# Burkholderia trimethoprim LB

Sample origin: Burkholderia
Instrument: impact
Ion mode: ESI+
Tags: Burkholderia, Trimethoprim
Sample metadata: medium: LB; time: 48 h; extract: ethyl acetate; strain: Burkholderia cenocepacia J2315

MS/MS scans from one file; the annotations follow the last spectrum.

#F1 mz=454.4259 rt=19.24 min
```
mz 86.0601 intensity 21 C4H8NO+
mz 95.0850 intensity 3
mz 366.4091 intensity 8 C25H52N+ (loss of C3H4O3)
mz 367.4112 intensity 2
mz 376.3924 intensity 4 C26H50N+ (loss of C2H6O3)
mz 382.4026 intensity 4
mz 394.4034 intensity 100 C26H52NO+ (loss of C2H4O2)
mz 395.4074 intensity 23
mz 396.4106 intensity 2
mz 412.4156 intensity 4
mz 436.4139 intensity 35 C28H54NO2+ (loss of H2O)
mz 437.4169 intensity 8
mz 454.4236 intensity 8 C28H56NO3+ (precursor)
```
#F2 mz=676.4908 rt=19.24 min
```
mz 81.0698 intensity 13 C6H9+
mz 83.0858 intensity 8 C6H11+
mz 85.1008 intensity 10 C6H13+
mz 95.0857 intensity 22 C7H11+
mz 97.1011 intensity 9 C7H13+
mz 109.1012 intensity 16 C8H13+
mz 121.1006 intensity 8 C9H13+
mz 123.1171 intensity 9 C9H15+
mz 135.1173 intensity 7 C10H15+
mz 211.2053 intensity 12 C14H27O+
mz 294.2801 intensity 7 C19H36NO+
mz 535.4704 intensity 100 C34H63O4+
mz 536.4744 intensity 40
mz 676.4889 intensity 31 C36H71NO8P+ (precursor)
```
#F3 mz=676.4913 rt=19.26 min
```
mz 81.0697 intensity 13 C6H9+
mz 83.0855 intensity 7 C6H11+
mz 85.1012 intensity 6 C6H13+
mz 95.0855 intensity 24 C7H11+
mz 97.1014 intensity 6 C7H13+
mz 109.1018 intensity 12 C8H13+
mz 121.1012 intensity 9 C9H13+
mz 135.1169 intensity 8 C10H15+
mz 211.2062 intensity 9 C14H27O+
mz 294.2789 intensity 7 C19H36NO+
mz 535.4703 intensity 100 C34H63O4+
mz 536.4747 intensity 36
mz 537.4768 intensity 7
mz 676.4901 intensity 25 C36H71NO8P+ (precursor)
```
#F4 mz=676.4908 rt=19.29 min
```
mz 81.0699 intensity 10 C6H9+
mz 83.0857 intensity 9 C6H11+
mz 85.1012 intensity 7 C6H13+
mz 95.0855 intensity 21 C7H11+
mz 97.1010 intensity 8 C7H13+
mz 109.1013 intensity 12 C8H13+
mz 121.1012 intensity 6 C9H13+
mz 135.1172 intensity 7 C10H15+
mz 211.2061 intensity 11 C14H27O+
mz 285.2421 intensity 6 C17H33O3+
mz 294.2786 intensity 9 C19H36NO+
mz 535.4705 intensity 100 C34H63O4+
mz 536.4744 intensity 37
mz 676.4897 intensity 26 C36H71NO8P+ (precursor)
```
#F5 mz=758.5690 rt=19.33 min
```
mz 81.0698 intensity 30 C6H9+
mz 83.0853 intensity 26 C6H11+
mz 95.0854 intensity 55 C7H11+
mz 97.1011 intensity 28 C7H13+
mz 109.1008 intensity 30 C8H13+
mz 121.1011 intensity 27 C9H13+
mz 123.1165 intensity 15 C9H15+
mz 135.1168 intensity 28 C10H15+
mz 147.0656 intensity 21
mz 149.1321 intensity 20 C11H17+
mz 281.0507 intensity 18
mz 603.5333 intensity 100 C39H71O4+
mz 604.5359 intensity 45
mz 758.5665 intensity 93 C42H81NO8P+ (precursor)
```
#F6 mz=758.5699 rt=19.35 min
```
mz 81.0697 intensity 32 C6H9+
mz 83.0855 intensity 22 C6H11+
mz 95.0854 intensity 39 C7H11+
mz 97.1013 intensity 27 C7H13+
mz 109.1014 intensity 31 C8H13+
mz 111.1165 intensity 14 C8H15+
mz 121.1012 intensity 23 C9H13+
mz 123.1164 intensity 15 C9H15+
mz 135.1161 intensity 27 C10H15+
mz 147.0656 intensity 16 C6H11O4+
mz 281.0510 intensity 17
mz 603.5325 intensity 100 C39H71O4+
mz 604.5362 intensity 40
mz 758.5667 intensity 89 C42H81NO8P+ (precursor)
```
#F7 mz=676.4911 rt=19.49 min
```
mz 81.0698 intensity 18 C6H9+
mz 83.0856 intensity 13 C6H11+
mz 85.1013 intensity 11 C6H13+
mz 95.0855 intensity 34 C7H11+
mz 97.1012 intensity 13 C7H13+
mz 109.1012 intensity 16 C8H13+
mz 121.1012 intensity 10 C9H13+
mz 123.1170 intensity 10 C9H15+
mz 135.1167 intensity 12 C10H15+
mz 211.2061 intensity 15 C14H27O+
mz 294.2796 intensity 10 C19H36NO+
mz 535.4714 intensity 100 C34H63O4+
mz 536.4742 intensity 35
mz 676.4890 intensity 25 C36H71NO8P+ (precursor)
```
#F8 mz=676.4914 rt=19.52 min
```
mz 81.0697 intensity 18 C6H9+
mz 83.0854 intensity 12 C6H11+
mz 85.1009 intensity 10 C6H13+
mz 95.0858 intensity 30 C7H11+
mz 97.1014 intensity 11 C7H13+
mz 109.1013 intensity 15 C8H13+
mz 121.1014 intensity 9 C9H13+
mz 123.1170 intensity 8 C9H15+
mz 135.1169 intensity 9 C10H15+
mz 211.2060 intensity 15 C14H27O+
mz 294.2797 intensity 10 C19H36NO+
mz 535.4713 intensity 100 C34H63O4+
mz 536.4754 intensity 35
mz 676.4904 intensity 26 C36H71NO8P+ (precursor)
```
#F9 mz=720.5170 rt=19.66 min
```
mz 81.0696 intensity 16 C6H9+
mz 83.0859 intensity 17 C6H11+
mz 85.1013 intensity 16 C6H13+
mz 95.0853 intensity 33 C7H11+
mz 97.1011 intensity 12 C7H13+
mz 109.1011 intensity 25 C8H13+
mz 123.1169 intensity 12 C9H15+
mz 239.2367 intensity 27 C16H31O+
mz 282.2784 intensity 10 C18H36NO+
mz 313.2739 intensity 26 C19H37O3+
mz 341.2701 intensity 12 C23H35NO+•
mz 579.4972 intensity 66 C36H67O5+
mz 580.5018 intensity 24
mz 720.5160 intensity 100 C38H75NO9P+ (precursor)
```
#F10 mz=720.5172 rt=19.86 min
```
mz 81.0697 intensity 18 C6H9+
mz 83.0851 intensity 14 C6H11+
mz 85.1008 intensity 14 C6H13+
mz 95.0853 intensity 33 C7H11+
mz 97.1010 intensity 14 C7H13+
mz 109.1007 intensity 23 C8H13+
mz 123.1164 intensity 14 C9H15+
mz 239.2369 intensity 26 C16H31O+
mz 257.2468 intensity 10
mz 313.2733 intensity 28 C19H37O3+
mz 341.2683 intensity 13 C20H37O4+
mz 579.4968 intensity 66 C36H67O5+
mz 580.5005 intensity 25
mz 720.5154 intensity 100 C38H75NO9P+ (precursor)
```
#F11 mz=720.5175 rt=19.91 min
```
mz 81.0695 intensity 16 C6H9+
mz 83.0853 intensity 17 C6H11+
mz 85.1008 intensity 15 C6H13+
mz 95.0855 intensity 29 C7H11+
mz 97.1013 intensity 13 C7H13+
mz 109.1012 intensity 22 C8H13+
mz 123.1169 intensity 14 C9H15+
mz 239.2368 intensity 28 C16H31O+
mz 257.2480 intensity 11
mz 313.2737 intensity 29 C19H37O3+
mz 341.2690 intensity 13 C20H37O4+
mz 579.4976 intensity 66 C36H67O5+
mz 580.5010 intensity 26
mz 720.5156 intensity 100 C38H75NO9P+ (precursor)
```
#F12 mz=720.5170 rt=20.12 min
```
mz 81.0693 intensity 18 C6H9+
mz 83.0851 intensity 13 C6H11+
mz 85.1009 intensity 10 C6H13+
mz 95.0855 intensity 26 C7H11+
mz 97.1010 intensity 15 C7H13+
mz 109.1008 intensity 20 C8H13+
mz 123.1168 intensity 9 C9H15+
mz 239.2371 intensity 24 C16H31O+
mz 282.2793 intensity 9 C18H36NO+
mz 313.2747 intensity 22 C19H37O3+
mz 341.2692 intensity 12 C20H37O4+
mz 579.4964 intensity 66 C36H67O5+
mz 580.4993 intensity 24
mz 720.5150 intensity 100 C38H75NO9P+ (precursor)
```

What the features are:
F1 (454.4259): Ion C28H56NO3+, likely [M+H]+ of C28H55NO3; structure open.
Ranked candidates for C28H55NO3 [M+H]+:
  CCCCCCCCCCCCCCCCCCCCCCCC(=O)C(CO)NC(C)=O (in silico) (12%)
  not listed (88%)
F2 (676.4908): PE 31:1, C36H70NO8P, [M+H]+; phosphatidylethanolamine by its class-specific fragments.
F3 (676.4913): Level 3: PE 31:1 | C36H70NO8P | [M+H]+.
F4 (676.4908): Lipid: PE 31:1 (C36H70NO8P, [M+H]+).
F5 (758.5690): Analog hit: PE 36:2 | [M+H]+ | delta +14.0157 | +CH2. Ion C42H81NO8P+, neutral C42H80NO8P. The link is tentative.
F6 (758.5699): The ion is C42H81NO8P+. Class: Glycerophospholipids.
F7 (676.4911): Level 3: PE 31:1 | C36H70NO8P | [M+H]+.
F8 (676.4914): [M+H]+ of PE 31:1, C36H70NO8P (rule-based lipid annotation). Only the total of carbons and double bonds is known.
F9 (720.5170): Tentative composition C38H75NO9P+.
F10 (720.5172): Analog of PE 32:0; mass difference +27.9949, +CO. Ion C38H75NO9P+, neutral C38H74NO9P. The scaffold is a hypothesis.
F11 (720.5175): Level 3: related to PE 32:0, with +CO (+27.9949 Da). Ion C38H75NO9P+, neutral C38H74NO9P. The link is tentative.
F12 (720.5170): Level 3: related to PE 32:0, with +CO (+27.9949 Da). That gives C38H74NO9P ([M+H]+). The formula is firmer than the structure.
